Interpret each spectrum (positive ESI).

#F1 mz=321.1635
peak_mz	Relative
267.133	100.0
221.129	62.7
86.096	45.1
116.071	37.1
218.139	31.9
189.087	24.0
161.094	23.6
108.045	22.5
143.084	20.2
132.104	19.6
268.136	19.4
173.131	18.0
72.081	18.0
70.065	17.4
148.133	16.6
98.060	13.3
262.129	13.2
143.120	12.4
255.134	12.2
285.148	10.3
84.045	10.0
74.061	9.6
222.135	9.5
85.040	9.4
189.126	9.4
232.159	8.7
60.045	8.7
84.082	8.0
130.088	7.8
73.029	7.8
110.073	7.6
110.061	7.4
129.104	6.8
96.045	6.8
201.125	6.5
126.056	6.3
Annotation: Ion C13H25N2O7+, likely [M+H]+ of C13H24N2O7; structure open. RT = 47 s.
Peaks:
- 60.045: C2H6NO+
- 70.065: C4H8N+
- 72.081: C4H10N+
- 73.029: C3H5O2+
- 74.061: C3H8NO+
- 84.045: C4H6NO+
- 84.082: C5H10N+
- 85.040: C3H5N2O+
- 86.096: C5H12N+
- 96.045: C5H6NO+
- 98.060: C5H8NO+
- 108.045: C6H6NO+
- 110.061: C6H8NO+
- 116.071: C5H10NO2+
- 148.133: C7H18NO2+
- 189.087: C7H13N2O4+
- 218.139: C10H20NO4+
- 221.129: C12H17N2O2+
- 255.134: C12H19N2O4+ (CH6O3 lost)
- 262.129: C11H20NO6+ (C2H5NO lost)
- 267.133: C13H19N2O4+ (3 H2O lost)

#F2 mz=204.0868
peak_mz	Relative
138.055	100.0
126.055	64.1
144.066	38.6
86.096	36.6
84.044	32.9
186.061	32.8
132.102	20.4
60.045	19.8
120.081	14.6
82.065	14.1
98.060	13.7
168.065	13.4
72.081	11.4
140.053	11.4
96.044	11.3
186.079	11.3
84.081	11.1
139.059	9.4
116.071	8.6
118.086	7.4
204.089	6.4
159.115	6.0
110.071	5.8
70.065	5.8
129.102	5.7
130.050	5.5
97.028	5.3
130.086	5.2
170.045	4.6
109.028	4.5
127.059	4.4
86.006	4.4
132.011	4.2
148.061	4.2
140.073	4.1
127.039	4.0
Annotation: Ion formula C8H14NO5+; adduct and structure open. RT = 47 s.
Peaks:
- 60.045: C2H6NO+
- 70.065: C4H8N+
- 72.081: C4H10N+
- 82.065: C5H8N+
- 84.044: C4H6NO+
- 84.081: C5H10N+
- 86.096: C5H12N+
- 96.044: C5H6NO+
- 97.028: C5H5O2+
- 98.060: C5H8NO+
- 109.028: C6H5O2+ (C2H9NO3 lost)
- 116.071: C5H10NO2+ (C3H4O3 lost)
- 118.086: C5H12NO2+ (C3H2O3 lost)
- 126.055: C6H8NO2+ (C2H6O3 lost)
- 127.039: C6H7O3+ (C2H7NO2 lost)
- 130.050: C5H8NO3+ (C3H6O2 lost)
- 130.086: C6H12NO2+ (C2H2O3 lost)
- 132.102: C6H14NO2+ (C2O3 lost)
- 138.055: C7H8NO2+ (CH6O3 lost)
- 144.066: C6H10NO3+ (C2H4O2 lost)
- 148.061: C5H10NO4+ (C3H4O lost)
- 168.065: C8H10NO3+ (2 H2O lost)
- 170.045: C7H8NO4+ (CH6O lost)

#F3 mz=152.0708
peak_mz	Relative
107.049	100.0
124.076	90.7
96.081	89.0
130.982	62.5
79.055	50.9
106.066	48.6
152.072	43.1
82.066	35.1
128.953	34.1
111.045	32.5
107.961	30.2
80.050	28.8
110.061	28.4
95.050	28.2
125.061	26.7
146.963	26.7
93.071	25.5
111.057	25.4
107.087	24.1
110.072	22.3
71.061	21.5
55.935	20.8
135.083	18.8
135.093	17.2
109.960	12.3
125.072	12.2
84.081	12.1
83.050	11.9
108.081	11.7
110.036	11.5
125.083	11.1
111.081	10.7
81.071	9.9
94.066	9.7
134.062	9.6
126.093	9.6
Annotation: Ion formula C8H10NO2+; adduct and structure open. RT = 73 s.
Peaks:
- 79.055: C6H7+ (C2H3NO2 lost)
- 80.050: C5H6N+ (C3H4O2 lost)
- 81.071: C6H9+ (C2HNO2 lost)
- 82.066: C5H8N+ (C3H2O2 lost)
- 83.050: C5H7O+ (C3H3NO lost)
- 93.071: C7H9+ (CHNO2 lost)
- 94.066: C6H8N+ (C2H2O2 lost)
- 95.050: C6H7O+ (C2H3NO lost)
- 96.081: C6H10N+ (C2O2 lost)
- 106.066: C7H8N+ (CH2O2 lost)
- 107.049: C7H7O+ (CH3NO lost)
- 108.081: C7H10N+ (CO2 lost)
- 110.036: C6H6O2+•
- 110.061: C6H8NO+ (C2H2O lost)
- 124.076: C7H10NO+ (CO lost)
- 152.072: precursor
Chance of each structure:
- 1,2,3,6-Tetrahydrophthalimide, O=C1NC(=O)C2CC=CCC12 as [M+H]+, p=0.10
- Norepinephrine, NCC(O)c1ccc(O)c(O)c1 as [M+H-H2O]+, p=0.04
- other, p=0.86

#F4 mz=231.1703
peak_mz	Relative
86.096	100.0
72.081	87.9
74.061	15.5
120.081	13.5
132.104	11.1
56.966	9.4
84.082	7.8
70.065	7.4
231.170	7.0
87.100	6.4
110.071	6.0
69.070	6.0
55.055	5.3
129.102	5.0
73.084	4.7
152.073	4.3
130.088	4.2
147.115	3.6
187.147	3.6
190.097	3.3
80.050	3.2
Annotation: C11H22N2O3, [M+H]+: ValylIsoleucine or an isomer (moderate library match). CCC(C)C(NC(=O)C(N)C(C)C)C(=O)O Ambiguous: Leucylvaline (CC(C)CC(N)C(=O)NC(C(=O)O)C(C)C) fits too. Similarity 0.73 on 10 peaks. RT = 115 s.
Peaks:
- 55.055: C4H7+
- 70.065: C4H8N+
- 72.081: C4H10N+
- 74.061: C3H8NO+
- 84.082: C5H10N+
- 86.096: C5H12N+
- 129.102: C6H13N2O+
- 231.170: precursor

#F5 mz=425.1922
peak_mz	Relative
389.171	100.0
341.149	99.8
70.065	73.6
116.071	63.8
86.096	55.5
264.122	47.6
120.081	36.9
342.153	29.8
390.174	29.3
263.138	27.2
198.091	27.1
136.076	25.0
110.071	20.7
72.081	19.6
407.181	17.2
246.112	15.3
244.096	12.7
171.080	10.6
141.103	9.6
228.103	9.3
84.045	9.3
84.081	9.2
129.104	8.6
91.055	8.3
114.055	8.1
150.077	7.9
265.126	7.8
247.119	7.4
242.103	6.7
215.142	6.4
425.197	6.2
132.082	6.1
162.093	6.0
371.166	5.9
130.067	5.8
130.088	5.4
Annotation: Ion C20H29N2O8+, likely [M+H]+ of C20H28N2O8; structure open. RT = 119 s.
Peaks:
- 70.065: C4H8N+
- 72.081: C4H10N+
- 84.045: C4H6NO+
- 84.081: C5H10N+
- 86.096: C5H12N+
- 91.055: C7H7+
- 114.055: C5H8NO2+
- 116.071: C5H10NO2+
- 120.081: C8H10N+
- 136.076: C8H10NO+
- 141.103: C7H13N2O+
- 171.080: C12H11O+
- 198.091: C13H12NO+
- 215.142: C15H19O+
- 228.103: C14H14NO2+
- 242.103: C11H16NO5+
- 244.096: C14H14NO3+
- 246.112: C14H16NO3+
- 247.119: C11H19O6+
- 263.138: C14H19N2O3+
- 264.122: C14H18NO4+
- 341.149: C19H21N2O4+ (CH8O4 lost)
- 389.171: C20H25N2O6+ (2 H2O lost)
- 407.181: C20H27N2O7+ (H2O lost)
- 425.197: precursor
Chance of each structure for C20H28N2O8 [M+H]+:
- O=C(CNC(Cc1ccccc1)C(=O)N1CCCC1C(=O)O)C(O)C(O)C(O)CO (in silico), p=0.13
- O=C(O)C1CCCN1C(=O)C(Cc1ccccc1)NCC1(O)OC(CO)C(O)C1O (in silico), p=0.04
- other, p=0.83

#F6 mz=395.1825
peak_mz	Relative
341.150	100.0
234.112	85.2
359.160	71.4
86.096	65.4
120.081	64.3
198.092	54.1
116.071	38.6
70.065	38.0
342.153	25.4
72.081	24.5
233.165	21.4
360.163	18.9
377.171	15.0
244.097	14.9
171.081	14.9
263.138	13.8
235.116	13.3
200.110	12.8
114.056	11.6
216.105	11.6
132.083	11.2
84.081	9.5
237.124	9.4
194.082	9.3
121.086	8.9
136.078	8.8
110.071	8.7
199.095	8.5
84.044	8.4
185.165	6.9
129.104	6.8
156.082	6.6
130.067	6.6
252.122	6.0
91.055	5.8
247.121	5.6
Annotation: Ion formula C19H27N2O7+; adduct and structure open. Class: Carboxylic acids and derivatives. RT = 123 s.
Peaks:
- 70.065: C4H8N+
- 72.081: C4H10N+
- 84.044: C4H6NO+
- 84.081: C5H10N+
- 86.096: C5H12N+
- 91.055: C7H7+
- 116.071: C5H10NO2+
- 120.081: C8H10N+
- 171.081: C12H11O+
- 185.165: C10H21N2O+
- 194.082: C10H12NO3+
- 198.092: C13H12NO+
- 233.165: C14H21N2O+
- 234.112: C13H16NO3+
- 237.124: C12H17N2O3+
- 244.097: C14H14NO3+
- 252.122: C13H18NO4+
- 263.138: C14H19N2O3+
- 341.150: C19H21N2O4+ (3 H2O lost)
- 359.160: C19H23N2O5+ (2 H2O lost)
- 377.171: C19H25N2O6+ (H2O lost)

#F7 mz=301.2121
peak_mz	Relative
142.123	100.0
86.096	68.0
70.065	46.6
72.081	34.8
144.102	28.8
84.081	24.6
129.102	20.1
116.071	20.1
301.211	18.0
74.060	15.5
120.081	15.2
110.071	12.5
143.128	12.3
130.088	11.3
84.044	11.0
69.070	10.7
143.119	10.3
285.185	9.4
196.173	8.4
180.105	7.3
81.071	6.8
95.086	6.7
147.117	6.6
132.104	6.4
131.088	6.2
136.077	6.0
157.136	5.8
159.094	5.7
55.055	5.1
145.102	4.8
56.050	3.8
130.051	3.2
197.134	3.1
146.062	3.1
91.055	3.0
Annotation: Ion C15H29N2O4+, likely [M+H]+ of C15H28N2O4; structure open. Class: Carboxylic acids and derivatives. RT = 125 s.
Peaks:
- 55.055: C4H7+
- 69.070: C5H9+
- 70.065: C4H8N+
- 72.081: C4H10N+
- 74.060: C3H8NO+
- 81.071: C6H9+
- 84.044: C4H6NO+
- 84.081: C5H10N+
- 86.096: C5H12N+
- 95.086: C7H11+
- 116.071: C5H10NO2+
- 120.081: C8H10N+
- 129.102: C6H13N2O+
- 142.123: C8H16NO+
- 144.102: C7H14NO2+
- 147.117: C11H15+
- 301.211: precursor

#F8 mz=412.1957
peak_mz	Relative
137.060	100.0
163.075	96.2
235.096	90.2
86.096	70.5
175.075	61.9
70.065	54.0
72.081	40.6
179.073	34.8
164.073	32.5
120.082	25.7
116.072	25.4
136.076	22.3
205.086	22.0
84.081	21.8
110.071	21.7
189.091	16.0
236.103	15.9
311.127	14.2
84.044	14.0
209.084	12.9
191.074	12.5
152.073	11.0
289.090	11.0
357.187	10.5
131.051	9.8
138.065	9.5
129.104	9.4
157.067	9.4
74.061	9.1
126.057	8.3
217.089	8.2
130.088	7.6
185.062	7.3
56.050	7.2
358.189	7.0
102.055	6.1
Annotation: Ion formula C20H30NO8+; adduct and structure open. RT = 127 s.
Peaks:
- 137.060: C8H9O2+
- 163.075: C10H11O2+
- 175.075: C11H11O2+
- 179.073: C13H9N+•
- 189.091: C12H13O2+
- 191.074: C14H9N+•
- 205.086: C12H13O3+
- 209.084: C14H11NO+•
- 235.096: C13H15O4+
- 236.103: C13H16O4+•
- 289.090: C12H17O8+
- 311.127: C19H19O4+

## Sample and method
Source: Mus musculus
Acquired on: Q-Exactive
Preparation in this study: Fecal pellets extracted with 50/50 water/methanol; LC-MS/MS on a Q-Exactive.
Run details: material: feces; setting: On counter; genotype: LDLR knockout; treatment: room air control; time: collection 15; extract: 50/50 water/methanol; latitude and longitude as deposited: 32.84 N, 117.26 W; medium: high-fat diet; dose: 8 weeks; cage: 4
Title: Mouse Fecal Metabolites
Keywords: Mouse, Fecal, Feces
